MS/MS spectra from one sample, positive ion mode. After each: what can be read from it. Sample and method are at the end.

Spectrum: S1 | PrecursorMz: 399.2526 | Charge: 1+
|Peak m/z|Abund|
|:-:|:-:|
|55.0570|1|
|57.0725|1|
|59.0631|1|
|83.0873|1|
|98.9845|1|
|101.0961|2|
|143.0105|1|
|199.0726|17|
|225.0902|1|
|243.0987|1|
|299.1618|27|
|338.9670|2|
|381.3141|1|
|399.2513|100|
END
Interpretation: Level 2: Tri(butoxyethyl)phosphate | C18H39O7P | [M+H]+ | CCCCOCCOP(=O)(OCCOCCCC)OCCOCCCC Could also be CCCCOC(C)OP(=O)(OC(C)OCCCC)OC(C)OCCCC. Compound class: Organic acids and derivatives / Organic phosphoric acids and derivatives. It comes off at 1.2 min.

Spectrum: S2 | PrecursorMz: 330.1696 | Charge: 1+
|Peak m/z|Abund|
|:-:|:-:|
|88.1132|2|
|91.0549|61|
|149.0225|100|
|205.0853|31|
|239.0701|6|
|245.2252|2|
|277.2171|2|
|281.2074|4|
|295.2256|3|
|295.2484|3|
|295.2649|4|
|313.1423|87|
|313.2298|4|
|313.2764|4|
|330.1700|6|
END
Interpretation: Benzyl butyl phthalate, CCCCOC(=O)c1ccccc1C(=O)OCc1ccccc1 or a close isomer (C19H20O4, [M+NH4]+). Likely class: Benzene and substituted derivatives. Estimated probability 0.98. It comes off at 1.4 min.
Possible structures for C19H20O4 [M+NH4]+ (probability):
  Benzyl butyl phthalate, CCCCOC(=O)c1ccccc1C(=O)OCc1ccccc1: 0.98
  none of these: 0.02

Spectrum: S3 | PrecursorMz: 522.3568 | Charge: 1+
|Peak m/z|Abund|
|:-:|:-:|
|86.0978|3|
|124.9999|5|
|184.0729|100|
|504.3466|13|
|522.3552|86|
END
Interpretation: Composition C26H53NO7P+; not identified further. Likely class: Glycerophospholipids. Estimated probability 1.00. It comes off at 1.5 min.

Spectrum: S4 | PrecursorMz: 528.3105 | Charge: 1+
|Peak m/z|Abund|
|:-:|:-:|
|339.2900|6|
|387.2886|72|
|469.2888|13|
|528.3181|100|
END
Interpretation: [M+H]+ of LPE 22:5, C27H46NO7P (rule-based lipid annotation). It comes off at 1.5 min.

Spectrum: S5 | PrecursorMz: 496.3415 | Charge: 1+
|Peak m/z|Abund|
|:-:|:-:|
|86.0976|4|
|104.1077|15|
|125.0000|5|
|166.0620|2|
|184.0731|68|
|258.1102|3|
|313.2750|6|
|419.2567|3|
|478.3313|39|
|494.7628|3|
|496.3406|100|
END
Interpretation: [M+H]+ of LPC 16:0, C24H50NO7P (rule-based lipid annotation). It comes off at 1.5 min.

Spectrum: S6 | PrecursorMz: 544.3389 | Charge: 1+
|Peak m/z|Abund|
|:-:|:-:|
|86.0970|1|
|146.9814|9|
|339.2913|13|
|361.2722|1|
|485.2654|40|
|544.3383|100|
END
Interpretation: Likely formula C26H52NO7P ([M+Na]+, ion C26H52NNaO7P+). Likely class: Glycerophospholipids. Estimated probability 0.98. It comes off at 1.5 min.

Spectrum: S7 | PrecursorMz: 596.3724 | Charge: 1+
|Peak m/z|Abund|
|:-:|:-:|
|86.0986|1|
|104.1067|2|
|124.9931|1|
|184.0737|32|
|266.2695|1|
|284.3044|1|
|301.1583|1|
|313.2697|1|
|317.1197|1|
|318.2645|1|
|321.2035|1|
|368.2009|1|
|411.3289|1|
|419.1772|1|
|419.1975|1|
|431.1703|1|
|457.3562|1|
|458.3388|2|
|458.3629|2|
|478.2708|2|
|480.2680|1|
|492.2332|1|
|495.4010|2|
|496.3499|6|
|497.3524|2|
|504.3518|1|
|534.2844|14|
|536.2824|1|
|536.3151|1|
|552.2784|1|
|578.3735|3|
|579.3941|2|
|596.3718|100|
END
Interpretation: Level 3: LPC 24:6 | C32H54NO7P | [M+H]+. Double-bond position and branching are not determined. It comes off at 1.5 min.

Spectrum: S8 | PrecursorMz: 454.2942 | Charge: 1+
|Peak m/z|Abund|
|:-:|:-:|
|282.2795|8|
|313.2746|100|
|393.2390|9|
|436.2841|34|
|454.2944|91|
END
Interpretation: [M+H]+ of LPE 16:0, C21H44NO7P (rule-based lipid annotation). It comes off at 1.6 min.

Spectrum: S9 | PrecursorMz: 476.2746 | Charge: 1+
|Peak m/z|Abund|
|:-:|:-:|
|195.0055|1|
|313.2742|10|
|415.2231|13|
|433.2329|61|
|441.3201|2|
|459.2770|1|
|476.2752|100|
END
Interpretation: LPE 16:0, C21H44NO7P, [M+Na]+ (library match). It comes off at 1.6 min.

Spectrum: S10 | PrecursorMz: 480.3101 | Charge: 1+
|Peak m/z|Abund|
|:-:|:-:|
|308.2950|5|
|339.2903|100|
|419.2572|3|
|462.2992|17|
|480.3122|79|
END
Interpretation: Level 3: LPE 18:1 | C23H46NO7P | [M+H]+. It comes off at 1.8 min.

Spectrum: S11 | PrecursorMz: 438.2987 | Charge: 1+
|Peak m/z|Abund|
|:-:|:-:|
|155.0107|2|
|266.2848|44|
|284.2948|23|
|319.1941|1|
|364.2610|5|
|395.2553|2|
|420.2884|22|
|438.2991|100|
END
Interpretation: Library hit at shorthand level: LPE O-16:1 | C21H44NO6P | [M+H]+. (ether lysophosphatidylethanolamine). It comes off at 1.9 min.

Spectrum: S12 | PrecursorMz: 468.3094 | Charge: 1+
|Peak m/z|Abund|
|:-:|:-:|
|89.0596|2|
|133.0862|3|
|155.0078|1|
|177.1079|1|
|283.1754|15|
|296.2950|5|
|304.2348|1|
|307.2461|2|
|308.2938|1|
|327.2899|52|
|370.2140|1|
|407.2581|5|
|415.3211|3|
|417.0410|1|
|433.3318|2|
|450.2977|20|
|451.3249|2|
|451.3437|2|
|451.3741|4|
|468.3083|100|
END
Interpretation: LPE 17:0, C22H46NO7P, [M+H]+; lysophosphatidylethanolamine by its class-specific fragments. It comes off at 2.0 min.

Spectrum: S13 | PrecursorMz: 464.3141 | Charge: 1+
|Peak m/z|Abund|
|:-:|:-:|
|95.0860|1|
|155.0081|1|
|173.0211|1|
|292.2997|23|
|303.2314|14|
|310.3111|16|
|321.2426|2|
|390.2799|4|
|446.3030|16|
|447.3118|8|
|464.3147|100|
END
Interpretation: Lipid LPE O-18:2 (C23H46NO6P, [M+H]+); chains and positions are not fixed. Estimated probability 0.92. It comes off at 2.1 min.

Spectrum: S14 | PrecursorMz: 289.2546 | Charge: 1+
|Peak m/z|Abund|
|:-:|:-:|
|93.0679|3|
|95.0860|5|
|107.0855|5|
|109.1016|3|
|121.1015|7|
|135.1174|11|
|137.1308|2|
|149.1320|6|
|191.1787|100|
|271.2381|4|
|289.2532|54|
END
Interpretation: Composition C20H33O+; not identified further. Estimated probability 1.00. It comes off at 2.1 min.

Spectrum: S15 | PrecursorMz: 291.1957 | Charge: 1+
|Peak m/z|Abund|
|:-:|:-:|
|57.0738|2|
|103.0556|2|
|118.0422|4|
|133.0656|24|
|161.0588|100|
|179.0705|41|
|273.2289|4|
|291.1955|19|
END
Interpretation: Level 2: Octinoxate | C18H26O3 | [M+H]+ | CCC(CCCC)COC(=O)C=Cc1ccc(OC)cc1. It comes off at 2.1 min.

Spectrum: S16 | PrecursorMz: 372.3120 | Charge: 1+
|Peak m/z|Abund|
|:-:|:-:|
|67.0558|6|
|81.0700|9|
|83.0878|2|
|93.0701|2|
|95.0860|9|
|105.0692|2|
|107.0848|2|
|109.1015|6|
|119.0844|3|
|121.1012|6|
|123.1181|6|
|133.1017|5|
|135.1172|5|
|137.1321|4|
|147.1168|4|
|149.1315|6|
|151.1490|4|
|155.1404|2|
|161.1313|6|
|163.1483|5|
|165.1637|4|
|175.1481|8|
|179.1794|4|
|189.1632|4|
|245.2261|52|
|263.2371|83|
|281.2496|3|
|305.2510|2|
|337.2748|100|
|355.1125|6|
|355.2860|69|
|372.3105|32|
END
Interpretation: Composition C21H42NO4+; not identified further. Likely class: Fatty Acyls. Estimated probability 1.00. It comes off at 2.2 min.

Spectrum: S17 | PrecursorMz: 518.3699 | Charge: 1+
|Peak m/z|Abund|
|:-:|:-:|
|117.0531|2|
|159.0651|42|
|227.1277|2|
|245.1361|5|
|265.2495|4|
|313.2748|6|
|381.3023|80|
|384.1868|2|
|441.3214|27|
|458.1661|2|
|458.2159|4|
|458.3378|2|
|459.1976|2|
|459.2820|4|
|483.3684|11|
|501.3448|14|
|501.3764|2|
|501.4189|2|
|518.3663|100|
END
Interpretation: Composition C27H52NO8+; not identified further. Estimated probability 1.00. It comes off at 2.3 min.

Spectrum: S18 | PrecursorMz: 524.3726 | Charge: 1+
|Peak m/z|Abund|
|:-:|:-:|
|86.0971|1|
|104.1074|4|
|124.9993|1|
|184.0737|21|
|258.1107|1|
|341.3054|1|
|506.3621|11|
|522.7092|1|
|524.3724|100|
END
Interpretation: [M+H]+ of LPC 18:0, C26H54NO7P (rule-based lipid annotation). It comes off at 2.3 min.

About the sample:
Source: Mus musculus
Material: macrophages
Treatment: palmitate + oleate
Method: QTOF positive mode
Genotype: wild type
Dataset: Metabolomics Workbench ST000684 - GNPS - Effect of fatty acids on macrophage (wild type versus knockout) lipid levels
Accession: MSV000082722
